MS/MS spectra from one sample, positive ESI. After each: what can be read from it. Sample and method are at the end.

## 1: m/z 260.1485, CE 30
60.0817 140 [C3H10N+]
85.0289 999 [C4H5O2+]
97.0653 170 [C6H9O+]
115.0763 78 [C6H11O2+]
123.0802 114 [C8H11O+]
165.0906 85 [C10H13O2+ (loss of C2H9NO3)]
167.0698 171
179.1058 244
183.1024 111 [C10H15O3+ (loss of C2H7NO2)]
185.0806 220 [C9H13O4+ (loss of C3H9NO)]
201.1115 192
207.1005 233
225.1122 122 [C12H17O4+ (loss of H2O + NH3)]
233.0424 217
-> Fragments are those of a acylcarnitine. Mass fits CAR 5:1;O, C12H21NO5, as [M+H]+. The places of the oxygens and of any double bond are not determined. Eluted at 7.6 min.

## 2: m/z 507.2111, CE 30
56.0506 159 [C3H6N+]
86.0969 112 [C5H12N+]
88.0761 119 [C4H10NO+]
104.0533 999 [C4H10NS+]
132.1019 319 [C6H14NO2+]
136.0622 986
170.0626 133 [C6H10N4S+•]
188.0750 434 [C8H14NO2S+]
201.1225 145
233.0961 824
245.0761 123
247.1303 314 [C10H19N2O5+]
261.0887 295 [C13H13N2O4+]
376.1169 139
-> Ion C20H35N4O9S+, likely [M+H]+ of C20H34N4O9S; structure open. (p = 0.94). Eluted at 7.1 min.
Chance of each structure for C20H34N4O9S [M+H]+: CSCCC(N)C(=O)NC(CCC(=O)O)C(=O)NC(CC(=O)O)C(=O)NC(CC(C)C)C(=O)O (in silico) (7%); CCC(C)C(NC(=O)C(CC(=O)O)NC(=O)C(CCC(=O)O)NC(=O)C(N)CCSC)C(=O)O (in silico) (5%); other (88%)

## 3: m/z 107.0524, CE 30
55.9353 216
75.0270 548 [C3H7S+ (loss of CH4O)]
84.0110 157
89.0428 196 [C4H9S+ (loss of H2O)]
91.0550 246
93.0374 496 [C3H9OS+ (loss of CH2)]
107.0532 999 [C4H11OS+ (precursor)]
-> Ion C4H11OS+, likely [M+H]+ of C4H10OS; structure open. (p = 0.91). Eluted at 9.0 min.
Chance of each structure for C4H10OS [M+H]+: Methionol, CSCCCO (33%); other (67%)

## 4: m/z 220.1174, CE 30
86.0969 868 [C5H12N+]
88.0401 96 [C3H6NO2+]
90.0555 66 [C3H8NO2+]
101.0602 83 [C5H9O2+]
118.0504 69 [C4H8NO3+]
127.0757 93 [C7H11O2+ (loss of C2H7NO3)]
132.1017 106 [C6H14NO2+ (loss of C3H4O3)]
159.0927 112
160.0753 649
161.0790 97
167.1066 84
174.1132 999 [C8H16NO3+ (loss of CH2O2)]
202.0860 886
203.0895 267
-> Ion C9H18NO5+, likely [M+H]+ of C9H17NO5; structure open. (p = 0.96). Eluted at 6.9 min.

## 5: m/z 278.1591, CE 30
86.0969 84
97.0653 303 [C6H9O+]
101.0602 86 [C5H9O2+]
109.0656 73 [C7H9O+]
115.0763 438 [C6H11O2+]
117.0544 138 [C5H9O3+]
120.0809 999
123.0815 94 [C8H11O+]
125.0593 77 [C7H9O2+]
149.0234 170 [C8H5O3+]
169.0868 79 [C9H13O3+]
183.1024 74 [C10H15O3+ (loss of C2H9NO3)]
197.1172 108 [C11H17O3+ (loss of CH7NO3)]
235.1691 106
-> The ion is C12H24NO6+. (p = 0.94). Eluted at 7.3 min.

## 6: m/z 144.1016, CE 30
55.0032 146
72.0818 999 [C4H10N+ (loss of C3H4O2)]
84.0453 293 [C4H6NO+ (loss of C3H8O)]
84.9604 390
98.0606 250 [C5H8NO+ (loss of C2H6O)]
99.0451 209 [C5H7O2+ (loss of C2H7N)]
116.9728 190
129.0008 151
144.1015 396 [C7H14NO2+ (precursor)]
-> The ion is C7H14NO2+. (p = 0.99). Eluted at 6.7 min.

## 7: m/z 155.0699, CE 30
67.0551 233 [C5H7+ (loss of C3H4O3)]
70.0951 324
81.0706 744 [C6H9+ (loss of C2H2O3)]
85.0650 327 [C5H9O+ (loss of C3H2O2)]
90.9035 583
95.0861 922
109.0656 999 [C7H9O+ (loss of CH2O2)]
111.0809 223 [C7H11O+ (loss of CO2)]
113.0189 797
122.9299 649
127.0757 261 [C7H11O2+ (loss of CO)]
137.0962 400
140.9403 831
155.0711 547 [C8H11O3+ (precursor)]
-> The ion is C8H11O3+. (p = 0.99). Eluted at 8.7 min.

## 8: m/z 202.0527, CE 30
86.0969 77 [C5H12N+]
97.0653 86 [C6H9O+]
113.0601 51 [C6H9O2+ (loss of C2H3NOS)]
114.0552 87 [C5H8NO2+ (loss of C3H4OS)]
121.1009 35
123.0802 44 [C8H11O+ (loss of HNO2S)]
125.0607 46 [C7H9O2+ (loss of CH3NOS)]
156.0480 999 [C7H10NOS+ (loss of CH2O2)]
160.0754 195
165.0906 40
167.1066 37
184.0437 37
185.0805 48
202.0533 177 [C8H12NO3S+ (precursor)]
-> Ion C8H12NO3S+, likely [M+H]+ of C8H11NO3S; structure open. (p = 0.88). Eluted at 6.9 min.

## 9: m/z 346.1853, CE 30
70.0661 897
88.0761 680
89.0604 363 [C4H9O2+]
97.0653 364 [C6H9O+]
111.0442 579 [C6H7O2+]
121.1009 360 [C9H13+]
123.0802 362 [C8H11O+]
139.1127 532 [C9H15O+]
167.1066 999 [C10H15O2+]
169.0847 759
185.0805 823 [C9H13O4+]
199.1087 776
225.1122 370 [C12H17O4+]
277.1205 430
-> The ion is C16H28NO7+. (p = 0.94). Eluted at 8.1 min.

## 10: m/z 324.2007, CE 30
59.0501 348 [C3H7O+]
86.0605 456
95.0862 504 [C7H11+]
97.0653 932 [C6H9O+]
99.0807 292 [C6H11O+]
101.0602 377 [C5H9O2+]
113.0601 598 [C6H9O2+]
123.0802 258 [C8H11O+]
131.0709 999 [C6H11O3+]
137.0963 313 [C9H13O+]
203.0295 248
223.0759 493
233.0593 342
324.1994 360 [C14H30NO7+ (precursor)]
-> The ion is C14H30NO7+. (p = 0.98). Eluted at 9.1 min.

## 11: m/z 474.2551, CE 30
70.0656 60 [C4H8N+]
86.0969 999 [C5H12N+]
87.0557 177 [C3H7N2O+]
132.1017 59 [C6H14NO2+]
187.1078 87 [C8H15N2O3+]
200.1386 98
201.1220 191
211.1074 57
212.0912 171 [C8H12N4O3+•]
229.1184 554 [C10H17N2O4+]
230.0768 202
246.1459 147 [C10H20N3O4+]
298.1400 196 [C13H20N3O5+]
344.1418 255
-> The ion is C20H36N5O8+. (p = 0.98). Eluted at 7.0 min.

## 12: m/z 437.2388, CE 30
57.0708 32
71.0862 52 [C5H11+]
85.1017 42 [C6H13+]
86.0969 300 [C5H12N+]
117.0736 55
120.0810 999 [C8H10N+]
121.0845 29
136.0623 34
157.1334 204 [C8H17N2O+]
185.1282 311 [C9H17N2O2+]
191.1179 136 [C11H15N2O+]
219.1141 100 [C12H15N2O2+]
235.1075 48 [C12H15N2O3+]
253.1181 208 [C12H17N2O4+]
-> Ion C21H33N4O6+, likely [M+H]+ of C21H32N4O6; structure open. (p = 0.99). Eluted at 7.5 min.

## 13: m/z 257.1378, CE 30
58.0659 141
95.0862 148 [C7H11+]
101.0604 522 [C5H9O2+]
109.0645 178 [C7H9O+]
111.0445 570 [C6H7O2+]
113.0603 999 [C6H9O2+]
151.1118 356 [C10H15O+]
163.0771 145
175.1114 246 [C12H15O+ (loss of CH6O4)]
182.1544 169
193.1233 545 [C12H17O2+ (loss of CH2O2 + H2O)]
203.1063 173 [C13H15O2+ (loss of 3 H2O)]
221.1170 333 [C13H17O3+ (loss of 2 H2O)]
239.1279 167 [C13H19O4+ (loss of H2O)]
-> The ion is C13H21O5+. Another ion of the same compound would help confirm this. (p = 0.98). Eluted at 7.9 min.

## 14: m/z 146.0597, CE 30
62.0233 109
102.9349 110
118.0650 999 [C8H8N+ (loss of CO)]
146.0606 624 [C9H8NO+ (precursor)]
-> The ion is C9H8NO+. (p = 1.00). Eluted at 8.3 min.

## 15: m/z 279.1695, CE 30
69.0704 39
86.0969 999 [C5H12N+]
87.1004 23
97.0653 28
101.0602 11
115.0763 27
120.0811 28
149.0229 81 [C8H5O3+]
166.0865 59 [C9H12NO2+]
223.0752 36
-> Ion C15H23N2O3+, likely [M+H]+ of C15H22N2O3; structure open. (p = 0.99). Eluted at 7.5 min.
Chance of each structure for C15H22N2O3 [M+H]+: H-Ile-Phe, CCC(C)C(N)C(=O)NC(Cc1ccccc1)C(=O)O (17%); H-Leu-Phe-OH, CC(C)CC(N)C(=O)NC(Cc1ccccc1)C(=O)O (6%); other (77%)

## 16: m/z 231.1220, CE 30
55.0551 226 [C4H7+]
83.0860 999 [C6H11+]
84.9604 664
111.0809 850 [C7H11O+]
129.0912 227 [C7H13O2+]
139.0753 214 [C8H11O2+ (loss of C3H8O3)]
149.0955 237
157.0869 702 [C8H13O3+ (loss of C3H6O2)]
158.0285 472
167.1066 214 [C10H15O2+ (loss of CH2O2 + H2O)]
174.1288 238
175.0957 624
195.1012 260 [C11H15O3+ (loss of 2 H2O)]
213.1107 695
-> The ion is C11H19O5+. Possibly formed in the source. (p = 1.00). Eluted at 8.2 min.

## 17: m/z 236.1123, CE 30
57.0345 91 [C3H5O+]
59.0501 74 [C3H7O+]
86.0970 525
91.0550 95 [C7H7+]
97.0653 49 [C6H9O+]
99.0451 54 [C5H7O2+]
109.0645 53 [C7H9O+]
117.0556 53 [C5H9O3+]
118.0504 105
133.1009 50
159.0659 999 [C7H11O4+ (loss of C2H7NO2)]
179.1059 135
190.1222 37
191.1432 75
-> The ion is C9H18NO6+. (p = 1.00). Eluted at 8.2 min.

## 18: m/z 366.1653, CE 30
69.9162 112
84.0453 69 [C4H6NO+]
86.0969 32
120.0811 36
127.0879 32
130.0506 184 [C5H8NO3+]
156.0664 999 [C7H10NO3+]
157.0682 42
166.0870 205 [C9H12NO2+]
173.0916 456 [C7H13N2O3+]
183.0777 110 [C8H11N2O3+]
184.0597 170
237.1237 298 [C12H17N2O3+]
340.8181 32
-> Ion C17H24N3O6+, likely [M+H]+ of C17H23N3O6; structure open. Likely class: Carboxylic acids and derivatives. (p = 0.99). Eluted at 7.2 min.
Chance of each structure for C17H23N3O6 [M+H]+: CC(NC(CCC(N)=O)C(=O)O)C(=O)NC(Cc1ccccc1)C(=O)O (in silico) (13%); other (87%)

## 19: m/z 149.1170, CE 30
50.0307 153
59.0501 648 [C3H7O+ (loss of C4H10O2)]
73.0656 999 [C4H9O+ (loss of C3H8O2)]
84.9604 471
105.9359 547
133.1432 165
-> Ion C7H17O3+, likely [M+H]+ of C7H16O3; structure open. (p = 0.90). Eluted at 7.0 min.

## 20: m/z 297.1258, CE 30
56.0502 249 [C3H6N+]
61.0116 83 [C2H5S+]
74.0607 30 [C3H8NO+]
88.0761 34
104.0532 999 [C4H10NS+]
107.0858 29
120.0811 89 [C8H10N+]
136.0623 40
166.0867 134 [C9H12NO2+]
167.1066 35
184.9301 23
209.1200 26
249.1248 50 [C13H17N2O3+ (loss of CH4S)]
297.1273 28 [C14H21N2O3S+ (precursor)]
-> C14H20N2O3S, [M+H]+: H-Met-Phe-OH or an isomer (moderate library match). CSCCC(N)C(=O)NC(Cc1ccccc1)C(=O)O. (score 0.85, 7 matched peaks). Eluted at 7.2 min.

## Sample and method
Species: Homo sapiens
Acquired on: Agilent 6545 QTOF
Preparation in this study: Cells washed with PBS, extracted with ice-cold 80% methanol by freeze-thaw cycles, lyophilized; reversed-phase C18 LC with Agilent 6545 QTOF, m/z 100-1200, DDA MS/MS.
Sample metadata: genotype: control (empty vector); extract: 80% methanol; material: breast cancer cells; strain: MDA-MB-231; chromatography: Reversed phase; Agilent InfityLab Poroshell 120 SB-C18 (100 x 2.1mm, 2.7um)
Dataset: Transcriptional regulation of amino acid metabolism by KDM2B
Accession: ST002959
